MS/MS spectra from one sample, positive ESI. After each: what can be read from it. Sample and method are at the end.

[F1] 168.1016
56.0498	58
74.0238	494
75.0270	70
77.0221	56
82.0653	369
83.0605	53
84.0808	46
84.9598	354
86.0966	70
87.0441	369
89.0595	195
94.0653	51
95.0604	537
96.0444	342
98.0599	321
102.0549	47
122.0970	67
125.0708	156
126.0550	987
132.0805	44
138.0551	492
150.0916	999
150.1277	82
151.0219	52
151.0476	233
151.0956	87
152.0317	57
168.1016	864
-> Ion formula C9H14NO2+; adduct and structure open. (p = 0.99). RT = 0.3 min.
Assigned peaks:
  m/z 56.0498 C3H6N+
  m/z 74.0238 C2H4NO2+ (C7H10 lost)
  m/z 82.0653 C5H8N+ (C4H6O2 lost)
  m/z 84.0808 C5H10N+ (C4H4O2 lost)
  m/z 86.0966 C5H12N+ (C4H2O2 lost)
  m/z 87.0441 C4H7O2+ (C5H7N lost)
  m/z 94.0653 C6H8N+ (C3H6O2 lost)
  m/z 96.0444 C5H6NO+ (C4H8O lost)
  m/z 98.0599 C5H8NO+ (C4H6O lost)
  m/z 102.0549 C4H8NO2+ (C5H6 lost)
  m/z 122.0970 C8H12N+ (CH2O2 lost)
  m/z 126.0550 C6H8NO2+ (C3H6 lost)
  m/z 132.0805 C9H10N+ (2 H2O lost)
  m/z 138.0551 C7H8NO2+ (C2H6 lost)
  m/z 150.0916 C9H12NO+ (H2O lost)
  m/z 168.1016 C9H14NO2+ precursor

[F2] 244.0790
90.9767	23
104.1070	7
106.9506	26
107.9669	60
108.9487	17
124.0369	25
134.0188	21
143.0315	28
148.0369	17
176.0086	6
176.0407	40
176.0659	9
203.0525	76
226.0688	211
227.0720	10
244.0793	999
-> Ion C8H15NNaO6+, likely [M+Na]+ of C8H15NO6; structure open. Likely class: Organooxygen compounds. (p = 0.95). RT = 0.3 min.
Assigned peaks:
  m/z 124.0369 C4H7NNaO2+
  m/z 143.0315 C4H8NaO4+
  m/z 203.0525 C6H12NaO6+ (C2H3N lost)
  m/z 226.0688 C8H13NNaO5+ (H2O lost)
  m/z 244.0793 C8H15NNaO6+ precursor
Chance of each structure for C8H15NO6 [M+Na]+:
  N-Acetyl-D-Mannosamine, CC(=O)NC(C=O)C(O)C(O)C(O)CO: 20%
  N#CCC(O)C(O)C(O)C(O)C(O)CO (in silico): 9%
  N-acetylglucosamine, CC(=O)NC1C(O)OC(CO)C(O)C1O: 7%
  something else: 64%

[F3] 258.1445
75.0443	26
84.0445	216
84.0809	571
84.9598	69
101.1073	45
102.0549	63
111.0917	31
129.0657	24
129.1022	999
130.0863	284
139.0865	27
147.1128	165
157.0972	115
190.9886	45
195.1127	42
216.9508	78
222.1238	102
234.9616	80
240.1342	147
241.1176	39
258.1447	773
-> Level 3: related to the [M+H]+ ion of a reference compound, NC(CCCCNC(=O)CCC(N)C(=O)O)C(=O)O, with -H2O (-18.0106 Da). (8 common, 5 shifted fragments) That gives C11H20N3O4+. The scaffold is a hypothesis. RT = 0.3 min.
Assigned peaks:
  m/z 84.0445 C4H6NO+
  m/z 84.0809 C5H10N+
  m/z 101.1073 C5H13N2+
  m/z 102.0549 C4H8NO2+
  m/z 111.0917 C6H11N2+
  m/z 129.1022 C6H13N2O+
  m/z 130.0863 C6H12NO2+
  m/z 147.1128 C6H15N2O2+
  m/z 195.1127 C10H15N2O2+ (CH5NO2 lost)
  m/z 240.1342 C11H18N3O3+ (H2O lost)
  m/z 241.1176 C11H17N2O4+ (NH3 lost)
  m/z 258.1447 C11H20N3O4+ precursor

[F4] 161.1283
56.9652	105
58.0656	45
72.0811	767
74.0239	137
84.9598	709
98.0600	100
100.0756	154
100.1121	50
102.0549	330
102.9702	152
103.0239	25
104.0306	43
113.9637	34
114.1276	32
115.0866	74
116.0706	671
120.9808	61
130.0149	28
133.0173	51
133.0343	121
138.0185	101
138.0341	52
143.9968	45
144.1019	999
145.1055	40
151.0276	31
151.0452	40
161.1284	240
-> Ion formula C7H17N2O2+; adduct and structure open. (p = 0.94). RT = 0.4 min.
Assigned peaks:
  m/z 58.0656 C3H8N+
  m/z 72.0811 C4H10N+ (C3H7NO2 lost)
  m/z 74.0239 C2H4NO2+ (C5H13N lost)
  m/z 98.0600 C5H8NO+ (C2H9NO lost)
  m/z 100.0756 C5H10NO+ (C2H7NO lost)
  m/z 100.1121 C6H14N+ (CH3NO2 lost)
  m/z 102.0549 C4H8NO2+ (C3H9N lost)
  m/z 115.0866 C5H11N2O+ (C2H6O lost)
  m/z 116.0706 C5H10NO2+ (C2H7N lost)
  m/z 144.1019 C7H14NO2+ (NH3 lost)
  m/z 161.1284 C7H17N2O2+ precursor

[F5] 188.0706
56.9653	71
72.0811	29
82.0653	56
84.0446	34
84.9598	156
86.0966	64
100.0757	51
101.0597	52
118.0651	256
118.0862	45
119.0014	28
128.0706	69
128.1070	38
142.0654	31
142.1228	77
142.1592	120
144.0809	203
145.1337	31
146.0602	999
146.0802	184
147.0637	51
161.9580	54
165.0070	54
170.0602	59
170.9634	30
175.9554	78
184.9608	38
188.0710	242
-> Ion formula C11H10NO2+; adduct and structure open. (p = 1.00). RT = 0.8 min.
Assigned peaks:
  m/z 118.0651 C8H8N+ (C3H2O2 lost)
  m/z 144.0809 C10H10N+ (CO2 lost)
  m/z 146.0602 C9H8NO+ (C2H2O lost)
  m/z 170.0602 C11H8NO+ (H2O lost)
  m/z 188.0710 C11H10NO2+ precursor

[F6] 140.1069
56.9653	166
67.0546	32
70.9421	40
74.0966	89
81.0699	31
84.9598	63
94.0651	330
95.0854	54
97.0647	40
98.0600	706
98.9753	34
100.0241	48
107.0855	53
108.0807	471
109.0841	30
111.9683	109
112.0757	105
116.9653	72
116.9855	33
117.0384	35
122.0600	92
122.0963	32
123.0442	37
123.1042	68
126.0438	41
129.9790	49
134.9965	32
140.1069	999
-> Ion C8H14NO+, likely [M+H]+ of C8H13NO; structure open. (p = 0.95). RT = 1.1 min.
Assigned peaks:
  m/z 67.0546 C5H7+ (C3H7NO lost)
  m/z 74.0966 C4H12N+ (C4H2O lost)
  m/z 81.0699 C6H9+ (C2H5NO lost)
  m/z 94.0651 C6H8N+ (C2H6O lost)
  m/z 95.0854 C7H11+ (CH3NO lost)
  m/z 97.0647 C6H9O+ (C2H5N lost)
  m/z 98.0600 C5H8NO+ (C3H6 lost)
  m/z 108.0807 C7H10N+ (CH4O lost)
  m/z 112.0757 C6H10NO+ (C2H4 lost)
  m/z 122.0963 C8H12N+ (H2O lost)
  m/z 140.1069 C8H14NO+ precursor

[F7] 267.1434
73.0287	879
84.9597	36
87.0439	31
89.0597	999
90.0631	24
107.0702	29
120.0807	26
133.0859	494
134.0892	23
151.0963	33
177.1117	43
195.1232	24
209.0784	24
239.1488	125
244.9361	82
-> Ion C11H23O7+, likely [M+H]+ of C11H22O7; structure open. Likely class: Carboxylic acids and derivatives. (p = 0.99). RT = 1.6 min.
Assigned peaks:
  m/z 73.0287 C3H5O2+
  m/z 89.0597 C4H9O2+
  m/z 239.1488 C10H23O6+ (CO lost)
Chance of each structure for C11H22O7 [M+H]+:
  O=COCCOCCOCCOCCOCCO (in silico): 22%
  something else: 78%

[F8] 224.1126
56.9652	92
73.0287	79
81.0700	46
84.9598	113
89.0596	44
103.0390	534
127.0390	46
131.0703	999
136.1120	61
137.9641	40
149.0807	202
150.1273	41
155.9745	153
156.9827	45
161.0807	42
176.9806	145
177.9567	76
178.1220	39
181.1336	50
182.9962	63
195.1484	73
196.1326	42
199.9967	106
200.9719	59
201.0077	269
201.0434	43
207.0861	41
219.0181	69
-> Ion C8H18NO6+, likely [M+NH4]+ of C8H14O6; structure open. Likely class: Carboxylic acids and derivatives. (p = 0.98). RT = 1.6 min.
Assigned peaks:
  m/z 73.0287 C3H5O2+
  m/z 81.0700 C6H9+
  m/z 89.0596 C4H9O2+
  m/z 103.0390 C4H7O3+
  m/z 127.0390 C6H7O3+ (C2H11NO3 lost)
  m/z 131.0703 C6H11O3+ (C2H7NO3 lost)
  m/z 149.0807 C6H13O4+ (C2H5NO2 lost)
  m/z 161.0807 C7H13O4+ (CH5NO2 lost)
  m/z 207.0861 C8H15O6+ (NH3 lost)

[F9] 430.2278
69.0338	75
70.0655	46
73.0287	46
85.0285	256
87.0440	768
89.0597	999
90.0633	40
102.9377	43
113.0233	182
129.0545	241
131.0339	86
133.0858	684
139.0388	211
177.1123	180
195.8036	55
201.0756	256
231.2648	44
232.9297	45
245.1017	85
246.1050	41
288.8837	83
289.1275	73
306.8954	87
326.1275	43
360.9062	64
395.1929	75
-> Ion C17H36NO11+, likely [M+NH4]+ of C17H32O11; structure open. (p = 0.94). RT = 1.8 min.
Assigned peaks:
  m/z 69.0338 C4H5O+
  m/z 73.0287 C3H5O2+
  m/z 85.0285 C4H5O2+
  m/z 87.0440 C4H7O2+
  m/z 89.0597 C4H9O2+
  m/z 113.0233 C5H5O3+
  m/z 129.0545 C6H9O3+
  m/z 131.0339 C5H7O4+
  m/z 139.0388 C7H7O3+
  m/z 201.0756 C9H13O5+

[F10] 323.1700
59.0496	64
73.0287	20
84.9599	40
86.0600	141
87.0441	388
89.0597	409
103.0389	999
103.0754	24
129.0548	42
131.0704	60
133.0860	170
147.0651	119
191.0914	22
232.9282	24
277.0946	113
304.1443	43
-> Ion formula C14H27O8+; adduct and structure open. (p = 1.00). RT = 2.0 min.
Assigned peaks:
  m/z 59.0496 C3H7O+
  m/z 87.0441 C4H7O2+
  m/z 89.0597 C4H9O2+
  m/z 103.0389 C4H7O3+
  m/z 129.0548 C6H9O3+
  m/z 131.0704 C6H11O3+
  m/z 147.0651 C6H11O4+
Chance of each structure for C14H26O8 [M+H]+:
  1,4,7,10,13,16,19-heptaoxacyclohenicosan-2-one, O=C1COCCOCCOCCOCCOCCOCCO1: 43%
  something else: 57%

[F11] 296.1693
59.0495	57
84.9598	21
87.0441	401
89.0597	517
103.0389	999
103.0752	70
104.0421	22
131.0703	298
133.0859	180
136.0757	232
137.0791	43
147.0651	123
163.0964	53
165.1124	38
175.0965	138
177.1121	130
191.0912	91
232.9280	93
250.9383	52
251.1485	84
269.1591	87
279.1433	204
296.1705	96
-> Ion formula C12H26NO7+; adduct and structure open. (p = 0.91). RT = 2.1 min.
Assigned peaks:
  m/z 59.0495 C3H7O+
  m/z 87.0441 C4H7O2+
  m/z 89.0597 C4H9O2+
  m/z 103.0389 C4H7O3+
  m/z 103.0752 C5H11O2+
  m/z 131.0703 C6H11O3+
  m/z 147.0651 C6H11O4+
  m/z 163.0964 C7H15O4+
  m/z 175.0965 C8H15O4+
  m/z 191.0912 C8H15O5+
  m/z 251.1485 C11H23O6+ (CH3NO lost)
  m/z 269.1591 C11H25O7+ (HCN lost)
  m/z 279.1433 C12H23O7+ (NH3 lost)
  m/z 296.1705 C12H26NO7+ precursor

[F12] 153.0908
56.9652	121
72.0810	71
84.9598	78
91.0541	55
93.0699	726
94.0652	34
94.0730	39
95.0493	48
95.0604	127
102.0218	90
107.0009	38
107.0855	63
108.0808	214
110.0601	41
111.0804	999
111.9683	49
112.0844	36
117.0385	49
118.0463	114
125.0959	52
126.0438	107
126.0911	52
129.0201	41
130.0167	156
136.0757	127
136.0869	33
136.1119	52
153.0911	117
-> Ion formula C9H13O2+; adduct and structure open. (p = 0.99). RT = 2.2 min.
Assigned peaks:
  m/z 91.0541 C7H7+ (C2H6O2 lost)
  m/z 93.0699 C7H9+ (C2H4O2 lost)
  m/z 95.0493 C6H7O+ (C3H6O lost)
  m/z 107.0855 C8H11+ (CH2O2 lost)
  m/z 111.0804 C7H11O+ (C2H2O lost)
  m/z 125.0959 C8H13O+ (CO lost)
  m/z 153.0911 C9H13O2+ precursor

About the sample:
Sample origin: Homo sapiens
Instrument: Q Exactive
Study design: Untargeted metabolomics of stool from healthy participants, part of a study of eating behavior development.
Extract: ethanol-water (9:1)
Material: stool
Method: C18 RP-UHPLC, Q Exactive, positive mode
Clinical group: healthy
Title: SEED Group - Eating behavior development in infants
